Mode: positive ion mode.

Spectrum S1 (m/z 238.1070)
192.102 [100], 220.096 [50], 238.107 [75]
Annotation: Likely formula C12H15NO4 ([M+H]+, ion C12H16NO4+). Estimated probability 0.90. tR 7.6 min.
Candidates for C12H15NO4 [M+H]+, with the chance of each: Salsoline-1-carboxylate, COc1cc2c(cc1O)CCNC2(C)C(=O)O: 0.07; CC(C(=O)O)N1C(=O)C2C3CCC(C3)C2C1=O: 0.04; something else: 0.89
Peak assignments: 238.107 C12H16NO4+ (precursor); 220.096 C12H14NO3+ (loss of H2O); 192.102 C11H14NO2+ (loss of CH2O2)

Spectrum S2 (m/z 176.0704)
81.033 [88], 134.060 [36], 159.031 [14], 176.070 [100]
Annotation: Composition C10H10NO2+; not identified further. Estimated probability 0.99. tR 7.6 min.
Peak assignments: 176.070 C10H10NO2+ (precursor); 134.060 C8H8NO+ (loss of C2H2O); 81.033 C5H5O+ (loss of C5H5NO)

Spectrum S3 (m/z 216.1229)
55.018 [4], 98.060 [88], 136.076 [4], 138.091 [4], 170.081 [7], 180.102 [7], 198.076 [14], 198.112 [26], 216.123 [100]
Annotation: Likely formula C10H17NO4 ([M+H]+, ion C10H18NO4+). Estimated probability 0.81. tR 7.6 min.
Peak assignments: 216.123 C10H18NO4+ (precursor); 198.112 C10H16NO3+ (loss of H2O); 180.102 C10H14NO2+ (loss of 2 H2O); 170.081 C8H12NO3+ (loss of C2H6O); 138.091 C8H12NO+ (loss of C2H6O3); 136.076 C8H10NO+ (loss of C2H8O3); 98.060 C5H8NO+; 55.018 C3H3O+

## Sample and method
Sample origin: Homo sapiens
Sample metadata: treatment: smokers; method: LC-MS/MS positive, data-dependent MS2 setting IE0; material: urine
Study: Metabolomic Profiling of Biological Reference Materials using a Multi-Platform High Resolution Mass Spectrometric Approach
